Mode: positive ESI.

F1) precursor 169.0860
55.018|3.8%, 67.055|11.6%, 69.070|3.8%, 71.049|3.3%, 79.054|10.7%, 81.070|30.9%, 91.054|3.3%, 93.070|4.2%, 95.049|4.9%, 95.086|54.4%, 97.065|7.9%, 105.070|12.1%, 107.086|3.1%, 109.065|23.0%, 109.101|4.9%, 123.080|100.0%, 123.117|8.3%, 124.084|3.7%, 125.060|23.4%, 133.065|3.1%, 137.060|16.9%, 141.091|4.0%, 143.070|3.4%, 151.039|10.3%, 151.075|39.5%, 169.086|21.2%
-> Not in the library, but it fragments like Terrein (CCCC1CC(=O)C(=O)C1=O) offset by +14.0157 = +CH2. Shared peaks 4, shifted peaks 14. That gives C9H12O3 ([M+H]+). Treat the relationship as a lead only. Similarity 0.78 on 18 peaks. Retention 2.4 min.
Assigned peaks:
  55.018 C3H3O+
  67.055 C5H7+
  69.070 C5H9+
  71.049 C4H7O+ (loss of C5H6O2)
  79.054 C6H7+ (loss of C3H6O3)
  81.070 C6H9+ (loss of C3H4O3)
  91.054 C7H7+ (loss of C2H6O3)
  93.070 C7H9+ (loss of C2H4O3)
  95.049 C6H7O+ (loss of C3H6O2)
  95.086 C7H11+ (loss of C2H2O3)
  97.065 C6H9O+ (loss of C3H4O2)
  105.070 C8H9+ (loss of CH2O2 + H2O)
  107.086 C8H11+ (loss of CH2O3)
  109.065 C7H9O+ (loss of C2H4O2)
  123.080 C8H11O+ (loss of CH2O2)
  125.060 C7H9O2+ (loss of C2H4O)
  133.065 C9H9O+ (loss of 2 H2O)
  137.060 C8H9O2+ (loss of CH4O)
  141.091 C8H13O2+ (loss of CO)
  151.075 C9H11O2+ (loss of H2O)
  169.086 C9H13O3+ precursor

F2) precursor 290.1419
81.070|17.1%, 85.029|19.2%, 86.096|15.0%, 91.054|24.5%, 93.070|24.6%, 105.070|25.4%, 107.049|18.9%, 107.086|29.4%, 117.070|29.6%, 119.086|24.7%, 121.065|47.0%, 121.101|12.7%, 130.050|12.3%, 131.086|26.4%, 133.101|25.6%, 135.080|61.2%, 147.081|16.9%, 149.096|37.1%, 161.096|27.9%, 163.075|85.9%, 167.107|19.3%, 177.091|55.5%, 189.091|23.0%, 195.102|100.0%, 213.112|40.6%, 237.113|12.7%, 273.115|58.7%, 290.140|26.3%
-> Ion formula probably C13H24NO4S+. (p = 0.77). Retention 2.4 min.
Assigned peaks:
  81.070 C6H9+
  85.029 C4H5O2+
  86.096 C5H12N+
  91.054 C7H7+
  93.070 C7H9+
  105.070 C8H9+
  107.049 C7H7O+
  107.086 C8H11+
  117.070 C9H9+
  119.086 C9H11+
  121.065 C8H9O+
  121.101 C9H13+
  130.050 C5H8NO3+
  131.086 C10H11+
  133.101 C10H13+
  135.080 C9H11O+
  147.081 C10H11O+
  149.096 C10H13O+
  161.096 C11H13O+
  163.075 C10H11O2+
  167.107 C10H15O2+
  177.091 C11H13O2+
  189.091 C12H13O2+
  195.102 C11H15O3+ (loss of C2H9NOS)
  213.112 C11H17O4+ (loss of C2H7NS)
  273.115 C13H21O4S+ (loss of NH3)
  290.140 C13H24NO4S+ precursor

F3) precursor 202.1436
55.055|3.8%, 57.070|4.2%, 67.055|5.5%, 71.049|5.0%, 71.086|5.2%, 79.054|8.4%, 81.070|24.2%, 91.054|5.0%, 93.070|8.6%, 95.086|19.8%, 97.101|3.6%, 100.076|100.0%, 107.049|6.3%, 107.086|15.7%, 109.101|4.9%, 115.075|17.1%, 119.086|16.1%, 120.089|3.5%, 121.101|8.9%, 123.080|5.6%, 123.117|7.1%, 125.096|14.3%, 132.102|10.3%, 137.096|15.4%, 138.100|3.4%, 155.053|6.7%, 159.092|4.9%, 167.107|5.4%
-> Composition C10H20NO3+; not identified further. (p = 1.00). Retention 2.5 min.
Assigned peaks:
  57.070 C4H9+
  67.055 C5H7+
  71.049 C4H7O+
  71.086 C5H11+
  79.054 C6H7+
  81.070 C6H9+
  91.054 C7H7+
  93.070 C7H9+
  95.086 C7H11+
  100.076 C5H10NO+
  107.049 C7H7O+ (loss of C3H13NO2)
  107.086 C8H11+ (loss of C2H9NO3)
  109.101 C8H13+ (loss of C2H7NO3)
  115.075 C6H11O2+ (loss of C4H9NO)
  119.086 C9H11+ (loss of CH9NO3)
  121.101 C9H13+ (loss of CH7NO3)
  123.080 C8H11O+ (loss of C2H9NO2)
  123.117 C9H15+ (loss of CH5NO3)
  125.096 C8H13O+ (loss of C2H7NO2)
  132.102 C6H14NO2+ (loss of C4H6O)
  137.096 C9H13O+ (loss of CH7NO2)
  167.107 C10H15O2+ (loss of H2O + NH3)

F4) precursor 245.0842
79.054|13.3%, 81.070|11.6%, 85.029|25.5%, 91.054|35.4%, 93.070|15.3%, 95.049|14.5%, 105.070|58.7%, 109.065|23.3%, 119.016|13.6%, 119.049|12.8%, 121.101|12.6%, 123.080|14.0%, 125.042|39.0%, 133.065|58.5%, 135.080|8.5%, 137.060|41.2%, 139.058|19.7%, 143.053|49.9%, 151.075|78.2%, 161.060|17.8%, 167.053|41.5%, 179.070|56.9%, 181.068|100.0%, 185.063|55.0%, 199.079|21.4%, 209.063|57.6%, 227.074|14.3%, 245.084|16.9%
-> Composition C11H17O4S+; not identified further. (p = 1.00). Retention 2.4 min.
Assigned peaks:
  79.054 C6H7+
  81.070 C6H9+
  85.029 C4H5O2+
  91.054 C7H7+
  93.070 C7H9+
  95.049 C6H7O+
  105.070 C8H9+
  109.065 C7H9O+
  119.016 C4H7O2S+
  119.049 C8H7O+
  121.101 C9H13+
  123.080 C8H11O+
  125.042 C7H9S+
  133.065 C9H9O+
  135.080 C9H11O+
  137.060 C8H9O2+
  139.058 C8H11S+
  143.053 C7H11OS+
  151.075 C9H11O2+ (loss of C2H6O2S)
  161.060 C10H9O2+ (loss of CH8O2S)
  167.053 C9H11OS+ (loss of C2H6O3)
  179.070 C10H11O3+ (loss of CH6OS)
  181.068 C10H13OS+ (loss of CH2O2 + H2O)
  185.063 C9H13O2S+ (loss of C2H4O2)
  199.079 C10H15O2S+ (loss of CH2O2)
  209.063 C11H13O2S+ (loss of 2 H2O)
  227.074 C11H15O3S+ (loss of H2O)
  245.084 C11H17O4S+ precursor

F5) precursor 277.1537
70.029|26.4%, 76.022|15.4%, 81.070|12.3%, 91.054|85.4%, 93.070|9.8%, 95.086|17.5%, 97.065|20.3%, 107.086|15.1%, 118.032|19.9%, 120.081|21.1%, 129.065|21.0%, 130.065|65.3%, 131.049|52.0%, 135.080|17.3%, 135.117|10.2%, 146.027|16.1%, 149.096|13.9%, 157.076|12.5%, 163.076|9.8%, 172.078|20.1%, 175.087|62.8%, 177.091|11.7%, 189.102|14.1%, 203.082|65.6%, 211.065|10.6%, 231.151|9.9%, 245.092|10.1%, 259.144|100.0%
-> Ion formula probably C15H21N2O3+. (p = 0.55). Retention 2.4 min.
Assigned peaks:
  70.029 C3H4NO+
  81.070 C6H9+
  91.054 C7H7+
  93.070 C7H9+
  95.086 C7H11+
  97.065 C6H9O+
  107.086 C8H11+
  120.081 C8H10N+
  129.065 C5H9N2O2+
  130.065 C9H8N+
  131.049 C9H7O+
  135.080 C9H11O+
  135.117 C10H15+
  149.096 C10H13O+
  157.076 C10H9N2+
  163.076 C10H11O2+
  175.087 C10H11N2O+
  189.102 C11H13N2O+ (loss of C4H8O2)
  203.082 C11H11N2O2+ (loss of C4H10O)
  259.144 C15H19N2O2+ (loss of H2O)

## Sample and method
Organism or sample type: Homo sapiens
Mass spectrometer: Q Exactive
Method: C18 positive ESI, Q Exactive
Extract: methanol
Clinical group: healthy
Material: urine
Data set: Amerindians UrbanizationGradient
